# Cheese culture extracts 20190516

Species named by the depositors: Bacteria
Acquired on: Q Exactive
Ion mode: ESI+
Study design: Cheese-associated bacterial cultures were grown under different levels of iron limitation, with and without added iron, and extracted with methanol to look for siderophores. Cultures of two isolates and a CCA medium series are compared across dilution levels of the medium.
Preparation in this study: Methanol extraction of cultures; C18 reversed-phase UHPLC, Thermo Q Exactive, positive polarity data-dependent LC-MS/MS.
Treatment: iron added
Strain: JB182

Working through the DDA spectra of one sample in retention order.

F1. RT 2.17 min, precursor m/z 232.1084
232.1085 100 precursor
214.0977 99 C12H12N3O+
215.0818 23 C12H11N2O2+
197.0709 14 C12H9N2O+
146.0237 6
188.0708 5 C11H10NO2+
188.1181 4 C11H14N3+
Assignment: Composition C12H14N3O2+; not identified further. (p = 0.99)

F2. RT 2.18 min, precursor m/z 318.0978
268.0609 100 C15H10NO4+
258.0763 44 C14H12NO4+
240.0658 38 C14H10NO3+
142.0501 23 C6H8NO3+
70.0656 16 C4H8N+
300.0876 15 C16H14NO5+
318.0972 13 precursor
86.0965 7
84.0809 7 C5H10N+
212.0706 6 C13H10NO2+
Assignment: C16H16NO6+; most likely C16H15NO6 as [M+H]+. No structure assigned. (p = 0.72).
Candidates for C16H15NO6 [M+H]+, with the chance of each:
  0.21 C=CC=C1C=CC(=O)C(O)C12C(=O)N(OC)C1=C(O)C(=O)CC12
  0.79 something else

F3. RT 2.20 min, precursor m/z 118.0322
118.0322 100 precursor
72.0447 21 C3H6NO+
76.0218 2 C2H6NS+
59.0734 1
58.9955 1 C2H3S+
58.0656 1 C3H8N+
Assignment: Composition C4H8NOS+; not identified further. (p = 0.97).
Candidates, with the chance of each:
  0.05 Cysteine methyl ester, COC(=O)C(N)CS as [M+H-H2O]+
  0.04 N-(2-sulfanylideneethyl)acetamide, CC(=O)NCC=S as [M+H]+
  0.03 N-(2-hydroxyethylsulfanyl)acetamide, CC(=O)NSCCO as [M+H-H2O]+
  0.88 something else

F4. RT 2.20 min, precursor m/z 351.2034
351.2032 100 precursor
204.1345 88 C8H18N3O3+
120.0809 78 C8H10N+
129.1023 75 C6H13N2O+
84.0810 64 C5H10N+
147.1129 62 C6H15N2O2+
130.0864 48 C6H12NO2+
186.1238 27 C8H16N3O2+
177.1023 11 C10H13N2O+
101.1074 9 C5H13N2+
Assignment: C17H27N4O4+; most likely C17H26N4O4 as [M+H]+. No structure assigned. (p = 1.00).
Candidates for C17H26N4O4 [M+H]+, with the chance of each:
  0.58 phenylalanylglycyllysine, NCCCCC(NC(=O)CNC(=O)C(N)Cc1ccccc1)C(=O)O
  0.42 something else

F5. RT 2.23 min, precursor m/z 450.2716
204.1346 100 C8H18N3O3+
450.2717 96 precursor
120.0809 84 C8H10N+
129.1025 58 C6H13N2O+
84.0809 52 C5H10N+
72.0811 50 C4H10N+
219.1494 31 C13H19N2O+
351.2032 29 C17H27N4O4+
147.1127 27 C6H15N2O2+
186.1238 26 C8H16N3O2+
Assignment: C22H36N5O5+; most likely C22H35N5O5 as [M+H]+. No structure assigned. (p = 0.98).
Candidates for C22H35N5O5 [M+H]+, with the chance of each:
  0.22 CC(C)C(N)C(=O)NC(Cc1ccccc1)C(=O)NCC(=O)NC(CCCCN)C(=O)O (in silico)
  0.78 something else

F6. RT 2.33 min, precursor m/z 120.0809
120.0809 100 precursor
92.0496 35 C6H6N+
103.0543 23 C8H7+
93.0700 7 C7H9+
65.0390 6 C5H5+
74.0604 4
91.0543 3 C7H7+
72.0447 2
97.0077 2
56.0501 2 C3H6N+
Assignment: Composition C8H10N+; not identified further. May be an in-source fragment. (p = 1.00)

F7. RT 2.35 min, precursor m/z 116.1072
116.1071 100 precursor
70.0655 28 C4H8N+
74.0604 23 C3H8NO+
71.0859 16 C5H11+
88.0758 16 C4H10NO+
99.0805 3 C6H11O+
57.0704 3 C4H9+
57.0340 2 C3H5O+
56.9653 2
71.0495 2 C4H7O+
Assignment: Composition C6H14NO+; not identified further. Likely class: Fatty Acyls. (p = 1.00)

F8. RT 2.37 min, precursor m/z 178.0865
160.0758 100 C10H10NO+
178.0863 21 precursor
132.0809 21 C9H10N+
132.0445 10 C8H6NO+
118.0652 5 C8H8N+
Assignment: C10H12NO2+; most likely C10H11NO2 as [M+H]+. No structure assigned. (p = 0.90).
Candidates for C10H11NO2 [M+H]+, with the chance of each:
  0.06 3-(2-hydroxyethyl)-1,3-dihydroindol-2-one, O=C1Nc2ccccc2C1CCO
  0.06 3-hydroxy-1,3,4,5-tetrahydro-1-benzazepin-2-one, O=C1Nc2ccccc2CCC1O
  0.04 3a-Hydroxyfuroindoline, OC12CCOC1Nc1ccccc12
  0.03 CC1c2ccccc2NC(=O)C1O (in silico)
  0.81 something else
